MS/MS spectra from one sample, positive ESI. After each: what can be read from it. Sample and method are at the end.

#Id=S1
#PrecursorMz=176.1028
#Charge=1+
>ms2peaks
55.9346 [10.7]
60.0557 [3.0]
62.0584 [2.8]
70.0652 [9.4] "C4H8N+"
71.0490 [5.7] "C4H7O+"
90.9475 [5.5]
116.0700 [3.4] "C5H10NO2+ (loss of CH4N2O)"
117.0547 [3.7] "C5H9O3+ (loss of CH5N3)"
125.0026 [3.4]
130.0649 [10.6]
130.0975 [34.8] "C5H12N3O+ (loss of CH2O2)"
134.0812 [10.7] "C5H12NO3+ (loss of CH2N2)"
159.0761 [8.9] "C6H11N2O3+ (loss of NH3)"
176.1030 [100.0] "C6H14N3O3+ precursor"
Ion C6H14N3O3+, likely [M+H]+ of C6H13N3O3; structure open. tR 2.5 min.
Candidates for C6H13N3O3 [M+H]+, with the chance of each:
  0.21 5-Guanidino-2-hydroxypentanoic acid, N=C(N)NCCCC(O)C(=O)O
  0.04 5-(hydrazinylmethylideneamino)-2-hydroxypentanoic acid, NNC=NCCCC(O)C(=O)O
  0.75 something else

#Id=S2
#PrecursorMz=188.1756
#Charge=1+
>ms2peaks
72.0445 [4.0] "C3H6NO+"
72.0808 [100.0] "C4H10N+"
93.0567 [3.7]
100.0755 [76.8] "C5H10NO+ (loss of C4H12N2)"
105.0657 [12.3]
117.1021 [23.4] "C5H13N2O+ (loss of C4H9N)"
126.0552 [4.1]
129.1022 [10.5] "C6H13N2O+ (loss of C3H9N)"
130.1056 [8.8]
131.1077 [21.9]
142.0858 [23.0]
171.1023 [3.9]
171.1491 [48.8] "C9H19N2O+ (loss of NH3)"
188.1755 [56.4] "C9H22N3O+ precursor"
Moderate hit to N1-Acetylspermidine, CC(=O)NCCCNCCCCN; C9H21N3O as [M+H]+. The formula is firmer than the structure. Compound class: Organic acids and derivatives > Carboximidic acids and derivatives. tR 2.5 min.

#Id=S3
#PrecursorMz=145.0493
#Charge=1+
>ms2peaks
53.0389 [5.9] "C4H5+ (loss of C2H4O4)"
57.0339 [6.0] "C3H5O+ (loss of C3H4O3)"
69.0336 [5.0] "C4H5O+ (loss of C2H4O3)"
71.0491 [29.0] "C4H7O+ (loss of C2H2O3)"
81.0334 [11.2] "C5H5O+ (loss of CH2O2 + H2O)"
83.0128 [7.0]
84.9596 [13.5]
85.0283 [16.1] "C4H5O2+ (loss of C2H4O2)"
87.0076 [5.2]
99.0440 [100.0] "C5H7O2+ (loss of CH2O2)"
101.0234 [4.7] "C4H5O3+ (loss of C2H4O)"
116.9661 [24.6]
127.0389 [33.4] "C6H7O3+ (loss of H2O)"
145.0495 [45.3] "C6H9O4+ precursor"
Level 3: related to the [M+H-H2O]+ ion of Monomethyl glutaric acid, COC(=O)CCCC(=O)O, with +O (+15.9949 Da). That gives C6H9O4+. Treat the relationship as a lead only. tR 2.4 min.

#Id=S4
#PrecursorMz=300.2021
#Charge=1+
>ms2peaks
70.0651 [10.7] "C4H8N+"
84.0809 [1.7]
115.0865 [100.0] "C5H11N2O+"
129.1021 [37.2] "C6H13N2O+"
139.0863 [2.0]
141.1015 [1.6]
154.1210 [1.5]
169.0968 [3.9]
186.1236 [31.8] "C8H16N3O2+"
228.1651 [1.1]
249.8023 [1.4]
254.1530 [1.4]
266.1486 [2.0]
300.2033 [15.8] "C13H26N5O3+ precursor"
Ion C13H26N5O3+, likely [M+H]+ of C13H25N5O3; structure open. tR 2.5 min.
Candidates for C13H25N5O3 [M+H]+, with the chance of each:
  0.20 NCCCCC(NC(=O)CN)C(=O)N1CCCC1C(N)=O (in silico)
  0.80 something else

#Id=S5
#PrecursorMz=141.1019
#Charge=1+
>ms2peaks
55.9456 [11.4]
67.0542 [15.7] "C5H7+ (loss of C2H6N2O)"
70.0651 [58.7] "C4H8N+ (loss of C3H5NO)"
72.9370 [17.8]
84.0807 [95.1] "C5H10N+ (loss of C2H3NO)"
95.0491 [21.8] "C6H7O+ (loss of CH6N2)"
95.0604 [23.2] "C5H7N2+ (loss of C2H6O)"
112.9665 [17.8]
113.1072 [100.0] "C6H13N2+ (loss of CO)"
113.9634 [25.0]
116.9724 [13.9]
123.0437 [27.4]
131.9740 [21.3]
141.1020 [94.0] "C7H13N2O+ precursor"
Ion formula C7H13N2O+; adduct and structure open. tR 2.4 min.
Candidates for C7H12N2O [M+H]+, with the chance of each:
  0.08 2,3,6,7,8,8a-hexahydro-1H-pyrrolo[1,2-a]pyrazin-4-one, O=C1CNCC2CCCN12
  0.03 1,4-diazabicyclo[3.2.2]nonan-3-one, O=C1CN2CCC(CC2)N1
  0.89 something else

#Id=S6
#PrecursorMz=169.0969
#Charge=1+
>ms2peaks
56.0498 [3.9] "C3H6N+"
70.0652 [2.7] "C4H8N+ (loss of C4H5NO2)"
80.0492 [2.6] "C5H6N+ (loss of C3H7NO2)"
82.0650 [17.5] "C5H8N+ (loss of C3H5NO2)"
84.0444 [4.3] "C4H6NO+ (loss of C4H7NO)"
84.0807 [45.4] "C5H10N+ (loss of C3H3NO2)"
108.0804 [2.5] "C7H10N+ (loss of CH3NO2)"
110.0598 [11.7] "C6H8NO+ (loss of C2H5NO)"
111.0443 [2.9] "C6H7O2+ (loss of C2H6N2)"
127.0864 [20.0] "C6H11N2O+ (loss of C2H2O)"
130.0499 [3.0]
151.0864 [11.4] "C8H11N2O+ (loss of H2O)"
152.0704 [17.5] "C8H10NO2+ (loss of NH3)"
169.0972 [100.0] "C8H13N2O2+ precursor"
Ion formula C8H13N2O2+; adduct and structure open. tR 2.5 min.

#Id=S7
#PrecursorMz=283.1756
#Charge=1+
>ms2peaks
70.0651 [42.9] "C4H8N+"
84.0807 [35.8] "C5H10N+"
129.1024 [3.9] "C6H13N2O+"
168.1131 [2.8] "C8H14N3O+"
169.0970 [3.2] "C8H13N2O2+"
181.1333 [30.8] "C10H17N2O+"
186.1236 [6.2] "C8H16N3O2+ (loss of C5H7NO)"
224.1390 [2.7] "C11H18N3O2+ (loss of C2H5NO)"
236.1391 [2.4] "C12H18N3O2+ (loss of CH5NO)"
254.1494 [59.4] "C12H20N3O3+ (loss of CH3N)"
255.1812 [2.3]
265.1652 [22.5] "C13H21N4O2+ (loss of H2O)"
266.1494 [38.4] "C13H20N3O3+ (loss of NH3)"
283.1759 [100.0] "C13H23N4O3+ precursor"
Ion formula C13H23N4O3+; adduct and structure open. tR 2.5 min.
Candidates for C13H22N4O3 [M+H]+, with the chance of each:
  0.08 NCCCCC1NC(=O)C2CCCN2C(=O)CNC1=O (in silico)
  0.03 NCCCCC1NC(=O)CNC(=O)C2CCCN2C1=O (in silico)
  0.89 something else

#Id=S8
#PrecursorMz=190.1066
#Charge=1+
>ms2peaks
55.0545 [10.4] "C4H7+"
55.9348 [9.1]
90.0548 [17.0] "C3H8NO2+"
100.0755 [23.2] "C5H10NO+ (loss of C3H6O3)"
101.0598 [40.2] "C5H9O2+ (loss of C3H7NO2)"
112.0755 [11.2] "C6H10NO+ (loss of C2H6O3)"
132.0651 [11.3] "C5H10NO3+ (loss of C3H6O)"
135.9451 [11.5]
136.0754 [8.3] "C8H10NO+ (loss of 3 H2O)"
142.0870 [7.3] "C7H12NO2+ (loss of CH4O2)"
153.9561 [8.2]
154.0860 [36.0] "C8H12NO2+ (loss of 2 H2O)"
172.0965 [18.0] "C8H14NO3+ (loss of H2O)"
190.1071 [100.0] "C8H16NO4+ precursor"
Ion formula C8H16NO4+; adduct and structure open. tR 2.5 min.

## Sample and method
Organism: Homo sapiens
This injection: method: LC-MS/MS positive, data-dependent MS2 setting IE2; material: saliva
Dataset: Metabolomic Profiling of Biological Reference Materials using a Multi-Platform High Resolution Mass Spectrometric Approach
Tags: Metabolomics, Biofluid
